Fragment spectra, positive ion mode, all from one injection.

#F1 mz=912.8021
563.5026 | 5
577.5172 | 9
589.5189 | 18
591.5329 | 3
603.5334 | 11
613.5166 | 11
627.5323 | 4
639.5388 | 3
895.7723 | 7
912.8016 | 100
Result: Lipid: TG 55:5 (C58H102O6, [M+NH4]+). tR 10.5 min.
Peak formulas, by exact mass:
912.8016 = C58H106NO6+ precursor
895.7723 = C58H103O6+ (loss of NH3)
627.5323 = C41H71O4+
613.5166 = C40H69O4+
603.5334 = C39H71O4+
591.5329 = C38H71O4+
589.5189 = C38H69O4+
577.5172 = C37H69O4+
563.5026 = C36H67O4+

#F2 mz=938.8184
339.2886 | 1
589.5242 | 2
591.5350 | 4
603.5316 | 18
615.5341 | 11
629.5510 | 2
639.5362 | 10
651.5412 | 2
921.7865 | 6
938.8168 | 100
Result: Lipid: TG 57:6 (C60H104O6, [M+NH4]+). tR 10.5 min.
Peak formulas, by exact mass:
938.8168 = C60H108NO6+ precursor
921.7865 = C60H105O6+ (loss of NH3)
639.5362 = C42H71O4+
629.5510 = C41H73O4+
615.5341 = C40H71O4+
603.5316 = C39H71O4+
591.5350 = C38H71O4+
339.2886 = C21H39O3+

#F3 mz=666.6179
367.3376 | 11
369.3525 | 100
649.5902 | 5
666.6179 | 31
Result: cholesteryl ester; CE 18:2; C45H76O2; [M+NH4]+. tR 10.7 min.
Peak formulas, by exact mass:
666.6179 = C45H80NO2+ precursor
649.5902 = C45H77O2+ (loss of NH3)
369.3525 = C27H45+
367.3376 = C27H43+

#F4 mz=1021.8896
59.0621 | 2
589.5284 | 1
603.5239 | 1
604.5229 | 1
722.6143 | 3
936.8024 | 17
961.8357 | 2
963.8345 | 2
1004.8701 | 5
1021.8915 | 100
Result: The ion is C65H117N2O6+. Another ion of the same compound would help confirm this. Confidence 0.94. tR 10.8 min.
Peak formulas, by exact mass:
1021.8915 = C65H117N2O6+ precursor
963.8345 = C63H111O6+ (loss of C2H6N2)
961.8357 = C62H109N2O5+ (loss of C3H8O)
936.8024 = C60H106NO6+ (loss of C5H11N)
722.6143 = C43H82N2O6+•
603.5239 = C41H67N2O+
589.5284 = C37H69N2O3+

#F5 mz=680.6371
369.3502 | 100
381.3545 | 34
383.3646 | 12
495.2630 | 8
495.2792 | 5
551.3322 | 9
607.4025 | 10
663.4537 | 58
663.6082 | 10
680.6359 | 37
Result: [M+NH4]+ of CE 19:2, C46H78O2 (rule-based lipid annotation). tR 10.9 min.
Peak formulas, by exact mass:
680.6359 = C46H82NO2+ precursor
663.6082 = C46H79O2+ (loss of NH3)
383.3646 = C28H47+
369.3502 = C27H45+

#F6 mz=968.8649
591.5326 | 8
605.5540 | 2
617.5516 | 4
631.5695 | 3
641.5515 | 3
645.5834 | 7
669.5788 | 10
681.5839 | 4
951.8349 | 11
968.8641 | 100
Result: The ion is C62H114NO6+. Class: Glycerolipids. Confidence 0.98. tR 10.9 min.
Peak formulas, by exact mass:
968.8641 = C62H114NO6+ precursor
951.8349 = C62H111O6+ (loss of NH3)
681.5839 = C45H77O4+
669.5788 = C44H77O4+
645.5834 = C42H77O4+
641.5515 = C42H73O4+
631.5695 = C41H75O4+
617.5516 = C40H73O4+
605.5540 = C42H71NO+•
591.5326 = C38H71O4+

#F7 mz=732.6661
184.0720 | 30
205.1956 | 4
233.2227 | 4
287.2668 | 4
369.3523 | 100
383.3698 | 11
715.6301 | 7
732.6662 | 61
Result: Fragments are those of a cholesteryl ester. Mass fits CE 23:4, C50H82O2, as [M+NH4]+. Double-bond position and branching are not determined. tR 11.0 min.
Peak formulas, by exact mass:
732.6662 = C50H86NO2+ precursor
369.3523 = C27H45+

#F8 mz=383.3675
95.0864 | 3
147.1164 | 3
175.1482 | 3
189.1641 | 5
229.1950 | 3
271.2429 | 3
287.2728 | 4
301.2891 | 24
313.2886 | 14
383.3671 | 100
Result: The ion is C28H47+. Class: Steroids and steroid derivatives. Confidence 0.95. tR 11.0 min.
Peak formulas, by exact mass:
383.3671 = C28H47+ precursor
313.2886 = C23H37+ (loss of C5H10)
301.2891 = C22H37+ (loss of C6H10)
287.2728 = C21H35+ (loss of C7H12)
271.2429 = C20H31+
229.1950 = C17H25+
189.1641 = C14H21+
175.1482 = C13H19+
147.1164 = C11H15+
95.0864 = C7H11+

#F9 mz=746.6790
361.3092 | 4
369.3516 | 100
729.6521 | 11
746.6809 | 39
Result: [M+NH4]+ of CE 24:4, C51H84O2 (rule-based lipid annotation). tR 11.1 min.
Peak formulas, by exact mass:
746.6809 = C51H88NO2+ precursor
729.6521 = C51H85O2+ (loss of NH3)
369.3516 = C27H45+
361.3092 = C24H41O2+

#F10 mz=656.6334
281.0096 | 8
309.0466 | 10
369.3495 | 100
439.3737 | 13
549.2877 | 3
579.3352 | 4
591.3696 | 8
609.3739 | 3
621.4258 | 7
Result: Fragments are those of a cholesteryl ester. Mass fits CE 17:0, C44H78O2, as [M+NH4]+. tR 11.2 min.
Peak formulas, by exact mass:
369.3495 = C27H45+

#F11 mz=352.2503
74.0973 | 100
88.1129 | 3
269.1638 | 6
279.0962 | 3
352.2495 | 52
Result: The ion is C20H34NO4+. Confidence 0.95. tR 11.2 min.
Peak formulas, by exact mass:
352.2495 = C20H34NO4+ precursor
74.0973 = C4H12N+

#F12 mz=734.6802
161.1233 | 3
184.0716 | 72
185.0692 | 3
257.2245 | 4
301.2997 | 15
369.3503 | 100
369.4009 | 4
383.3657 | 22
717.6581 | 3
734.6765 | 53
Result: cholesteryl ester; CE 23:3; C50H84O2; [M+NH4]+. tR 11.3 min.
Peak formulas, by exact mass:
734.6765 = C50H88NO2+ precursor
383.3657 = C28H47+
369.3503 = C27H45+

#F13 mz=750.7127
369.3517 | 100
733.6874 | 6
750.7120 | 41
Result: Lipid: CE 24:2 (C51H88O2, [M+NH4]+). Double-bond position and branching are not determined. tR 11.6 min.
Peak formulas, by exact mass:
750.7120 = C51H92NO2+ precursor
733.6874 = C51H89O2+ (loss of NH3)
369.3517 = C27H45+

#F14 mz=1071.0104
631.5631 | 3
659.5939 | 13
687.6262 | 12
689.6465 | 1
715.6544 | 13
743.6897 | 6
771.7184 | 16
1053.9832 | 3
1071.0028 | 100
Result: Tentative composition C69H132NO6+. tR 12.1 min.
Peak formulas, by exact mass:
1071.0028 = C69H132NO6+ precursor
1053.9832 = C69H129O6+ (loss of NH3)
771.7184 = C51H95O4+
743.6897 = C49H91O4+
687.6262 = C45H83O4+
659.5939 = C43H79O4+
631.5631 = C41H75O4+

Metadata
Species: Homo sapiens
Medium: delipidated serum DMEM
Strain: HuH-7 Lok
Genotype: empty vector control
Material: cultured hepatoma cells
Time: 24 h
Method: positive mode QTOF lipidomics
Treatment: oleic acid 200 uM
Dataset: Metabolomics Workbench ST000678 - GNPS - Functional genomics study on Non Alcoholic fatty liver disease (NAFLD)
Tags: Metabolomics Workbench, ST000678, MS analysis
